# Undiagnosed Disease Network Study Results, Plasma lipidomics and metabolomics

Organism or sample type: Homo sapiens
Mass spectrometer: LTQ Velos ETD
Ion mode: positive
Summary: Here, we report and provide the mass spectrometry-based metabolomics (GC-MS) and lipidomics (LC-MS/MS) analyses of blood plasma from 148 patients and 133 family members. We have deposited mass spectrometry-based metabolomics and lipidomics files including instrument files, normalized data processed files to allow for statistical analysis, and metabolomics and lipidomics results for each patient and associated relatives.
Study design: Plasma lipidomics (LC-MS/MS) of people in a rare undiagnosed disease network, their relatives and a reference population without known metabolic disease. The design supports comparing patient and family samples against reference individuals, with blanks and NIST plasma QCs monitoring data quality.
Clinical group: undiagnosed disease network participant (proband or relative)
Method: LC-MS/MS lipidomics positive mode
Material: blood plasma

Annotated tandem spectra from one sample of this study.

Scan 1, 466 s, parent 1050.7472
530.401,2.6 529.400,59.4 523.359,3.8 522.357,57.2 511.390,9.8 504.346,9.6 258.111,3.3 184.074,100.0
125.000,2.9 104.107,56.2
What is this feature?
No annotation.

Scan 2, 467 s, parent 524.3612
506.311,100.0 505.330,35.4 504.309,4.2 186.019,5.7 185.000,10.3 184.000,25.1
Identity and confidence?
Unknown.

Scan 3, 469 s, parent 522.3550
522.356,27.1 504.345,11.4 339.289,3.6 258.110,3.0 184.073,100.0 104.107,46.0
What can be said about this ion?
[M+H]+ of LPC 18:1, C26H52NO7P (rule-based lipid annotation). Possibly an in-source product of 1.
Peaks: 104.107: C5H14NO+; 184.073: C5H15NO4P+; 504.345: C26H51NO6P+ loss of H2O; 522.356: precursor

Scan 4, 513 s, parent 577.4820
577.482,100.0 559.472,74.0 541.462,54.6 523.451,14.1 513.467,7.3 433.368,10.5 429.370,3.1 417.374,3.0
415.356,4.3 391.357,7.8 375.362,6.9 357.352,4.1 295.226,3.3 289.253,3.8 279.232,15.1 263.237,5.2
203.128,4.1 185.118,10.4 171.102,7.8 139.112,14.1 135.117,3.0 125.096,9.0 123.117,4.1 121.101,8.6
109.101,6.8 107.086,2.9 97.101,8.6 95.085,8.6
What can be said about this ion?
Ion formula C36H65O5+; adduct and structure open. Estimated probability 0.99.
Peaks: 95.085: C7H11+; 97.101: C7H13+; 109.101: C8H13+; 121.101: C9H13+; 123.117: C9H15+; 125.096: C8H13O+; 135.117: C10H15+; 139.112: C9H15O+; 171.102: C9H15O3+; 185.118: C10H17O3+; 203.128: C10H19O4+; 263.237: C18H31O+; 279.232: C18H31O2+; 289.253: C20H33O+; 295.226: C18H31O3+; 357.352: C26H45+; 375.362: C26H47O+; 391.357: C26H47O2+ loss of C10H18O3; 415.356: C28H47O2+ loss of C8H18O3; 433.368: C28H49O3+ loss of C8H16O2; 513.467: C35H61O2+ loss of CH2O2 + H2O; 523.451: C36H59O2+ loss of 3 H2O; 541.462: C36H61O3+ loss of 2 H2O; 559.472: C36H63O4+ loss of H2O; 577.482: precursor

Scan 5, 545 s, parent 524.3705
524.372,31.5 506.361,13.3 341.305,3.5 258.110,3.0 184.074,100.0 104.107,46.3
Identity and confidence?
Lipid: LPC 18:0 (C26H54NO7P, [M+H]+). Branching and the place of the chain on the backbone are not determined.
Peaks: 104.107: C5H14NO+; 184.074: C5H15NO4P+; 506.361: C26H53NO6P+ loss of H2O; 524.372: precursor

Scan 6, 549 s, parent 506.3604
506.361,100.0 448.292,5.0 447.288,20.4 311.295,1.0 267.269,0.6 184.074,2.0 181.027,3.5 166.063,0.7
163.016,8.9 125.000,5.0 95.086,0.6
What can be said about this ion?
[M+H]+ of LPC O-18:2, C26H52NO6P; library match, given at the level the spectrum supports. Class: ether lysophosphatidylcholine.
Peaks: 125.000: C2H6O4P+; 163.016: C5H8O4P+; 181.027: C5H10O5P+; 184.074: C5H15NO4P+; 447.288: C23H44O6P+ loss of C3H9N; 506.361: precursor

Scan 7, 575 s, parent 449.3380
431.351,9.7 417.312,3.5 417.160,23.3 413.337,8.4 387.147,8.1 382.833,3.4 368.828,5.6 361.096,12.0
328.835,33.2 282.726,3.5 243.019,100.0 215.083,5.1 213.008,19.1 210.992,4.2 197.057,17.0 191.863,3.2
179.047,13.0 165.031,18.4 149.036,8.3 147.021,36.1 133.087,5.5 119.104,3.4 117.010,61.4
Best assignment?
No annotation.

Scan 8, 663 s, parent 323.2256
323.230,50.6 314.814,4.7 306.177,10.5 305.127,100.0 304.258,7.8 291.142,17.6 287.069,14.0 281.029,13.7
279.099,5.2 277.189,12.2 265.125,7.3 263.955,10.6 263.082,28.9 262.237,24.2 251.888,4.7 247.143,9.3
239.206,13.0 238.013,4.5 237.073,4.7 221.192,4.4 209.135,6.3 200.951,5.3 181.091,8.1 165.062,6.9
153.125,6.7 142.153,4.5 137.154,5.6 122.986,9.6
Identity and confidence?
No confident match or formula.

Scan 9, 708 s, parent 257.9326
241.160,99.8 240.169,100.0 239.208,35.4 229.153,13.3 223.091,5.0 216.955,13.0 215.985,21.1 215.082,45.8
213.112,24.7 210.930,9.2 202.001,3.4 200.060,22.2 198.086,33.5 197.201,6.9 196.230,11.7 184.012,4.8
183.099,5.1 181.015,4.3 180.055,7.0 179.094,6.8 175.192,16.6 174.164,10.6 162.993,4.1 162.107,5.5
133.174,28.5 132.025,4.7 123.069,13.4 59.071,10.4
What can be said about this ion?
Unassigned.

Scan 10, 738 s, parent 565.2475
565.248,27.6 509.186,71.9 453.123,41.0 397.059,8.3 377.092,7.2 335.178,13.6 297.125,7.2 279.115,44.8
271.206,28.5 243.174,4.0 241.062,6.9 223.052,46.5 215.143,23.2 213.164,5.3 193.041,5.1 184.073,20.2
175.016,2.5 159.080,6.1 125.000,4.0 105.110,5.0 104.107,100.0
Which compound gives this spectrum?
Unknown.

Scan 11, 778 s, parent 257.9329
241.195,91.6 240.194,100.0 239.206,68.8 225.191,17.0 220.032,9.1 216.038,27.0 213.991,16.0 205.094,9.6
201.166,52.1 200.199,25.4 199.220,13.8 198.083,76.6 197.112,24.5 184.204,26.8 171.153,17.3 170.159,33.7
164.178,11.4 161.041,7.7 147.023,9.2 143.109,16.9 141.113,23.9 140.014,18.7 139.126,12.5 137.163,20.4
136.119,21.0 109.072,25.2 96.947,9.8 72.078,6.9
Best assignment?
No confident match or formula.

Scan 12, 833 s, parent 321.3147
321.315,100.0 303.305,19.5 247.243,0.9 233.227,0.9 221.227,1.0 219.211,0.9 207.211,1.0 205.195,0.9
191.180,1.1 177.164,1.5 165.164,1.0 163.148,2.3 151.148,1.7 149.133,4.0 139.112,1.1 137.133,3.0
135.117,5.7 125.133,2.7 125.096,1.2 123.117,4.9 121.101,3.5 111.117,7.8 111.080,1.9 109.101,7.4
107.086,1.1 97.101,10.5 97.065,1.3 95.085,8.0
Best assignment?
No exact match. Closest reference: Lactobacillic acid, CCCCCCC1CC1CCCCCCCCCC(=O)O ([M+H-H2O]+ 279.2682), shifted by +42.0470 (+C3H6). Ion formula C22H41O+.
Peaks: 95.085: C7H11+; 97.065: C6H9O+; 97.101: C7H13+; 107.086: C8H11+; 109.101: C8H13+; 111.080: C7H11O+; 111.117: C8H15+; 121.101: C9H13+; 123.117: C9H15+ loss of C13H26O; 125.096: C8H13O+ loss of C14H28; 125.133: C9H17+ loss of C13H24O; 135.117: C10H15+ loss of C12H26O; 137.133: C10H17+ loss of C12H24O; 139.112: C9H15O+ loss of C13H26; 149.133: C11H17+ loss of C11H24O; 151.148: C11H19+ loss of C11H22O; 163.148: C12H19+ loss of C10H22O; 165.164: C12H21+ loss of C10H20O; 177.164: C13H21+ loss of C9H20O; 191.180: C14H23+ loss of C8H18O; 205.195: C15H25+ loss of C7H16O; 207.211: C15H27+ loss of C7H14O; 219.211: C16H27+ loss of C6H14O; 221.227: C16H29+ loss of C6H12O; 233.227: C17H29+ loss of C5H12O; 247.243: C18H31+ loss of C4H10O; 303.305: C22H39+ loss of H2O; 321.315: precursor
